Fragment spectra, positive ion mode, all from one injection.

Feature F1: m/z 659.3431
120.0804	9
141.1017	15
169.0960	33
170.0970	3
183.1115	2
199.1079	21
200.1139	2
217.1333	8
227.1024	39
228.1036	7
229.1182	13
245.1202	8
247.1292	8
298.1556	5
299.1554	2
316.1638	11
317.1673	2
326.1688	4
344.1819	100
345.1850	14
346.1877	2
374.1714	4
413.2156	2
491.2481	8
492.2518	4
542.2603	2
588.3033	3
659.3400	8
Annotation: Main product ions: 199.1079 C9H15N2O3+, 169.0960 C8H13N2O2+, 141.1017 C7H13N2O+. Likely formula C32H46N6O9 ([M+H]+, ion C32H47N6O9+). Class: Carboxylic acids and derivatives. It comes off at 162 s.
Chance of each structure for C32H46N6O9 [M+H]+: 23% CC(N)C(=O)N1CCCC1C(=O)NC(Cc1ccccc1)C(=O)N1CCCC1C(=O)NC(CCC(=O)O)C(=O)NC(C(=O)O)C(C)C (in silico); 77% not listed

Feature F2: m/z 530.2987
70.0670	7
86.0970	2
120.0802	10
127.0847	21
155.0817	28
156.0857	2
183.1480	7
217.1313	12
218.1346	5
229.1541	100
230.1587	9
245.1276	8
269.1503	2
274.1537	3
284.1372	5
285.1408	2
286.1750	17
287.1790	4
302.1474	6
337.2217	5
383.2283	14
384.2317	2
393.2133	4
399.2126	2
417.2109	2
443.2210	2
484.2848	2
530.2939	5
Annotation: Main product ions: 286.1750 C13H24N3O4+, 229.1541 C11H21N2O3+, 155.0817 C7H11N2O2+, 120.0802 C8H10N+. Likely formula C27H39N5O6 ([M+H]+, ion C27H40N5O6+). Class: Polypeptides. It comes off at 166 s.
Chance of each structure for C27H39N5O6 [M+H]+: 30% CCC(C)C(NC(=O)C1CCCN1C(=O)CNC(=O)C1CCCN1C(=O)C(N)Cc1ccccc1)C(=O)O; 7% CC(C)CC(NC(=O)C1CCCN1C(=O)CNC(=O)C1CCCN1C(=O)C(N)Cc1ccccc1)C(=O)O (in silico); 63% not listed

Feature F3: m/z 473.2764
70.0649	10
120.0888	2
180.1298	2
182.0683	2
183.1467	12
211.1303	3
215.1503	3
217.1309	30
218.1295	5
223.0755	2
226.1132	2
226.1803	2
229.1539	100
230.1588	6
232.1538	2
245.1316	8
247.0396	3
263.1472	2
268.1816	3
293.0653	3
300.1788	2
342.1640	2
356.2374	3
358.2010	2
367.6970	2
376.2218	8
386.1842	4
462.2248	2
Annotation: Main product ions: 229.1539 C11H21N2O3+, 183.1467 C10H19N2O+, 70.0649 C4H8N+. Likely formula C25H36N4O5 ([M+H]+, ion C25H37N4O5+). Class: Polypeptides. It comes off at 166 s.
Chance of each structure for C25H36N4O5 [M+H]+: 19% CCC(C)C(NC(=O)C1CCCN1C(=O)C(Cc1ccccc1)NC(=O)C1CCCN1)C(=O)O (in silico); 3% CC(C)CC(NC(=O)C1CCCN1C(=O)C(Cc1ccccc1)NC(=O)C1CCCN1)C(=O)O (in silico); 78% not listed

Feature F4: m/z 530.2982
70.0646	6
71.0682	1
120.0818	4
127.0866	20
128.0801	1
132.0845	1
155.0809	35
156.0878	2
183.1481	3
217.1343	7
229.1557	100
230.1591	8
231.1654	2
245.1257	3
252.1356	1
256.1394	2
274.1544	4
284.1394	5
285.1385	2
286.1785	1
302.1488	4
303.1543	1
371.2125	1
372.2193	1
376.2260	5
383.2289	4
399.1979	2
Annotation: Fragments: 155.0809 C7H11N2O2+, 127.0866 C6H11N2O+. Likely formula C27H39N5O6 ([M+H]+, ion C27H40N5O6+). Class: Polypeptides. It comes off at 168 s.
Chance of each structure for C27H39N5O6 [M+H]+: 49% CCC(C)C(NC(=O)C1CCCN1C(=O)C(Cc1ccccc1)NC(=O)C1CCCN1C(=O)CN)C(=O)O; 21% CC(C)CC(NC(=O)C1CCCN1C(=O)C(Cc1ccccc1)NC(=O)C1CCCN1C(=O)CN)C(=O)O; 30% not listed

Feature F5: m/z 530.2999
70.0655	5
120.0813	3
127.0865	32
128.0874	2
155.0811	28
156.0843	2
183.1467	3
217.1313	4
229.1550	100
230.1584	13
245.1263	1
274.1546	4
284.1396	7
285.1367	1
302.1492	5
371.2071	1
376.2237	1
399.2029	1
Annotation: Likely formula C27H39N5O6 ([M+H]+, ion C27H40N5O6+). Class: Polypeptides. It comes off at 170 s.
Chance of each structure for C27H39N5O6 [M+H]+: 49% CCC(C)C(NC(=O)C1CCCN1C(=O)C(Cc1ccccc1)NC(=O)C1CCCN1C(=O)CN)C(=O)O; 21% CC(C)CC(NC(=O)C1CCCN1C(=O)C(Cc1ccccc1)NC(=O)C1CCCN1C(=O)CN)C(=O)O; 30% not listed

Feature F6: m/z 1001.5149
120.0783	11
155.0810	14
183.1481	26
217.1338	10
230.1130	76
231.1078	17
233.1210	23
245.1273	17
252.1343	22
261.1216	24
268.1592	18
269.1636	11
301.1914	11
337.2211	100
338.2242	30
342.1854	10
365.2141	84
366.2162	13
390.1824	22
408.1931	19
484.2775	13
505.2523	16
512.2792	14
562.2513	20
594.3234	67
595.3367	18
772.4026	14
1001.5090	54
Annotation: Assigned ions: 269.1636 C17H21N2O+, 252.1343 C12H18N3O3+, 183.1481 C10H19N2O+, 155.0810 C7H11N2O2+. Likely formula C50H68N10O12 ([M+H]+, ion C50H69N10O12+). It comes off at 170 s.
Chance of each structure for C50H68N10O12 [M+H]+: 48% CCC(C)C(NC(=O)C1CCCN1C(=O)CNC(=O)C1CCCN1C(=O)C(Cc1ccccc1)NC(=O)C1CCCN1C(=O)C(N)Cc1ccc(O)cc1)C(=O)N1CCCC1C(=O)NC(CC(N)=O)C(=O)O; 52% not listed

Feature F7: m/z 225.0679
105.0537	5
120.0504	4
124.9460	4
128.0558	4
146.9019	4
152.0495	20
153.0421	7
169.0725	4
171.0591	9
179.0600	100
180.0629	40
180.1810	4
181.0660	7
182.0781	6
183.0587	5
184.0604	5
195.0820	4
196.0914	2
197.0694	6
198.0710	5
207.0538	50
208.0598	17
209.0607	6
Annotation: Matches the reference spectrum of phenazine-1-carboxylic acid. Formula C13H8N2O2, ion [M+H]+, structure O=C(O)c1cccc2nc3ccccc3nc12. Stereochemistry is not determined. Belongs to Diazanaphthalenes. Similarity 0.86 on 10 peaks. It comes off at 175 s.

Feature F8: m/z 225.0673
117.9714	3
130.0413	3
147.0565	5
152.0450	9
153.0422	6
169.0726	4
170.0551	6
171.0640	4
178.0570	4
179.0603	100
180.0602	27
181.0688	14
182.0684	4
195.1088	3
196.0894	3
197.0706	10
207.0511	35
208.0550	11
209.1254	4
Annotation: Neutral losses: CO (carbon monoxide) to 197.0706, CH2O2 (formic acid (or H2O + CO)) to 179.0603. Putatively phenazine-1-carboxylic acid (C13H8N2O2, [M+H]+): O=C(O)c1cccc2nc3ccccc3nc12 Regioisomers cannot be ruled out by MS2. Belongs to Organoheterocyclic compounds > Diazanaphthalenes. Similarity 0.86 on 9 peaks. It comes off at 177 s.

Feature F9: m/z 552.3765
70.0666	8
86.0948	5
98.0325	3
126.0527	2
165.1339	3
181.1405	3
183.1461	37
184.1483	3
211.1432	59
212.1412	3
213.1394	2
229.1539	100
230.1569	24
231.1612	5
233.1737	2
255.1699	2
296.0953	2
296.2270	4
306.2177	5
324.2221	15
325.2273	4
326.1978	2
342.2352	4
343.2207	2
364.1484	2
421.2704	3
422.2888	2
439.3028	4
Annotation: Peaks explained: 324.2221 C12H30N5O5+, 306.2177 C17H28N3O2+, 229.1539 C11H21N2O3+, 211.1432 C11H19N2O2+, 86.0948 C5H12N+, 70.0666 C4H8N+. Likely formula C28H49N5O6 ([M+H]+, ion C28H50N5O6+). It comes off at 179 s.
Chance of each structure for C28H49N5O6 [M+H]+: 33% CC(C)CC(N)C(=O)N1CCCC1C(=O)NC(CC(C)C)C(=O)N1CCCC1C(=O)NC(CC(C)C)C(=O)O; 10% CCC(C)C(N)C(=O)N1CCCC1C(=O)NC(C(=O)N1CCCC1C(=O)NC(C(=O)O)C(C)CC)C(C)CC (in silico); 57% not listed

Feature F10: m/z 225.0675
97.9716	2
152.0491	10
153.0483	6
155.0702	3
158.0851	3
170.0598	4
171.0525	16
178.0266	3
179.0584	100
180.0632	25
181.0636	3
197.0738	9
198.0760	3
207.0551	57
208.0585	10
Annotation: Fragment formulas: 207.0551 C13H7N2O+, 179.0584 C12H7N2+, 152.0491 C11H6N+. C13H8N2O2, seen as [M+H]+. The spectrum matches phenazine-1-carboxylic acid, O=C(O)c1cccc2nc3ccccc3nc12 (MSI level 2). Belongs to Organoheterocyclic compounds / Diazanaphthalenes. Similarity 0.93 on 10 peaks. It comes off at 183 s.

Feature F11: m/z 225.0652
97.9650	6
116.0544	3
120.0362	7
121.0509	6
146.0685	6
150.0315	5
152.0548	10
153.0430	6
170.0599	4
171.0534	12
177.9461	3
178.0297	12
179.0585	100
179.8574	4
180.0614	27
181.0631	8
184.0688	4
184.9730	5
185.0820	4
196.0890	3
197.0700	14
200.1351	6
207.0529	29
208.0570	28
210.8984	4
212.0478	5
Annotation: Losses: H2O (water) to 207.0529, CO (carbon monoxide) to 197.0700, CH2O2 (formic acid (or H2O + CO)) to 179.0585. Tentative: phenazine-1-carboxylic acid (C13H8N2O2, [M+H]+), O=C(O)c1cccc2nc3ccccc3nc12, or a close isomer. Belongs to Organoheterocyclic compounds / Diazanaphthalenes. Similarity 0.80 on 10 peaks. It comes off at 197 s.

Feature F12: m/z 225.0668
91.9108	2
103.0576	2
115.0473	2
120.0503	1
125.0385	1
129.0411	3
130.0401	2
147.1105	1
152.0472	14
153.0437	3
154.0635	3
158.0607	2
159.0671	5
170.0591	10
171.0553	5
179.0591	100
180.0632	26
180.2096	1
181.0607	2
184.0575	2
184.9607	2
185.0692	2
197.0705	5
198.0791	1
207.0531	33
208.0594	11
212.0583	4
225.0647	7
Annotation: Neutral losses: H2O (water) to 207.0531, CO (carbon monoxide) to 197.0705, CH2O2 (formic acid (or H2O + CO)) to 179.0591. Neutral formula C13H8N2O2 ([M+H]+); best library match phenazine-1-carboxylic acid, SMILES O=C(O)c1cccc2nc3ccccc3nc12. Isomers are not excluded. (Organoheterocyclic compounds / Diazanaphthalenes). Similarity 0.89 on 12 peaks. It comes off at 204 s.

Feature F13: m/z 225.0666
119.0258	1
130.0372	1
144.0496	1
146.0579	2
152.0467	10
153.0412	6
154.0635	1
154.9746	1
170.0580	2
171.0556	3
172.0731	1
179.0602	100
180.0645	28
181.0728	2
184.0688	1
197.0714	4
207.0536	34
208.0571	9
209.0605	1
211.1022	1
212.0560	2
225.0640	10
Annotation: Fragment formulas: 207.0536 C13H7N2O+, 197.0714 C12H9N2O+, 179.0602 C12H7N2+, 171.0556 C10H7N2O+. Level 2: phenazine-1-carboxylic acid | C13H8N2O2 | [M+H]+ | O=C(O)c1cccc2nc3ccccc3nc12. Belongs to Organoheterocyclic compounds / Diazanaphthalenes. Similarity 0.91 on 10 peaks. It comes off at 206 s.

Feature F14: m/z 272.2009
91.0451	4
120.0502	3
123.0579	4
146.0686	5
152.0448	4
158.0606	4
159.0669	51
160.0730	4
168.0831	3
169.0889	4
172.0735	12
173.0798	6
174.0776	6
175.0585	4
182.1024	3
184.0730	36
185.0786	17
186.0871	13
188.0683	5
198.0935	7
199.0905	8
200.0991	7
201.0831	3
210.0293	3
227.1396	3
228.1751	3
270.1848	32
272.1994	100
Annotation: Unknown. It comes off at 206 s.

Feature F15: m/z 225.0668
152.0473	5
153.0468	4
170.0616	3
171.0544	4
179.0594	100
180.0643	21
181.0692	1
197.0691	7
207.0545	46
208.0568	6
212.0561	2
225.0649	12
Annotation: Assigned ions: 207.0545 C13H7N2O+, 197.0691 C12H9N2O+, 179.0594 C12H7N2+, 171.0544 C10H7N2O+, 152.0473 C11H6N+. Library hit: phenazine-1-carboxylic acid; C13H8N2O2; [M+H]+; O=C(O)c1cccc2nc3ccccc3nc12. Compound class: Diazanaphthalenes. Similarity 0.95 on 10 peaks. It comes off at 208 s.

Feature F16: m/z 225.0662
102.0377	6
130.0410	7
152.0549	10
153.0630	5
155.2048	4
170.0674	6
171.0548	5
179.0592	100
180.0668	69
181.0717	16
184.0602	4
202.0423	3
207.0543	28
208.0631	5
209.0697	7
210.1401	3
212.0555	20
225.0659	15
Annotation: Peaks explained: 207.0543 C13H7N2O+, 179.0592 C12H7N2+, 171.0548 C10H7N2O+. Level 3: C13H8N2O2 | [M+H]+ | phenazine-1-carboxylic acid or isomer | O=C(O)c1cccc2nc3ccccc3nc12. Belongs to Organoheterocyclic compounds / Diazanaphthalenes. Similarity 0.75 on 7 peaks. It comes off at 216 s.

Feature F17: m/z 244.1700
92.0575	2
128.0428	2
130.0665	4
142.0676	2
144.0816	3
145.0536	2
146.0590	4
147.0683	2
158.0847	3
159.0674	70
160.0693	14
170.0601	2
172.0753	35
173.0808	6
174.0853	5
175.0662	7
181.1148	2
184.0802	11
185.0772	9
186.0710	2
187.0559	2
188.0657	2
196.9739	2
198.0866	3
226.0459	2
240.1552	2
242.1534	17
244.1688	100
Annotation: Main product ions: 172.0753 C11H10NO+, 130.0665 C9H8N+. C16H21NO, seen as [M+H]+; assigned to HHQ, CCCCCCCc1cc(=O)c2ccccc2[nH]1. Class: Quinolines and derivatives. It comes off at 229 s.
Chance of each structure for C16H21NO [M+H]+: 93% HHQ, CCCCCCCc1cc(=O)c2ccccc2[nH]1; 7% not listed

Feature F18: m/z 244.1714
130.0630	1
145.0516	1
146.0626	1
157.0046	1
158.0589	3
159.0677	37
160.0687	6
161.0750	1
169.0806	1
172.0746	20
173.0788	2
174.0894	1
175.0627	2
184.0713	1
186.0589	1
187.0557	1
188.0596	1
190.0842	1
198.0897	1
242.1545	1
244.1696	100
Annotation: C16H21NO, seen as [M+H]+; assigned to HHQ, CCCCCCCc1cc(=O)c2ccccc2[nH]1. Class: Quinolines and derivatives. It comes off at 237 s.
Chance of each structure for C16H21NO [M+H]+: 98% HHQ, CCCCCCCc1cc(=O)c2ccccc2[nH]1; 2% not listed

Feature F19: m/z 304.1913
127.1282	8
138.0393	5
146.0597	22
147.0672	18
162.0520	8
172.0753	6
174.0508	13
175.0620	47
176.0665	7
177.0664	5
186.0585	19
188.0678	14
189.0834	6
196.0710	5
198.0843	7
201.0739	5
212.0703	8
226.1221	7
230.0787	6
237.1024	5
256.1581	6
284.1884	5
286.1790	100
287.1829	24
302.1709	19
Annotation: Main product ions: 286.1790 C18H24NO2+, 146.0597 C9H8NO+. Composition C18H26NO3+; not identified further. Class: Quinolines and derivatives. It comes off at 241 s.

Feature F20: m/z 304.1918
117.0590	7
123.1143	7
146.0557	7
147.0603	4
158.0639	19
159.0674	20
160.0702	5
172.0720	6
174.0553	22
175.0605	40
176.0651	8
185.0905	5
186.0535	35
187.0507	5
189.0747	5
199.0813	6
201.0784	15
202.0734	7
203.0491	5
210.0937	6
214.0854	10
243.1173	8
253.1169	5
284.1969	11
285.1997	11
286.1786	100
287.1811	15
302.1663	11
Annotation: Main product ions: 286.1786 C18H24NO2+, 174.0553 C10H8NO2+. Composition C18H26NO3+; not identified further. Class: Quinolines and derivatives. It comes off at 243 s.

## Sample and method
Organism or sample type: Pseudomonas aeruginosa
Acquired on: microTOF LC
Study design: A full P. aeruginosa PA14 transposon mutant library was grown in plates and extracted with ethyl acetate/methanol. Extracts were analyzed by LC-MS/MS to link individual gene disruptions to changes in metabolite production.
Extract: ethyl acetate/methanol
Genotype: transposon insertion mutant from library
Strain: PA14
Project: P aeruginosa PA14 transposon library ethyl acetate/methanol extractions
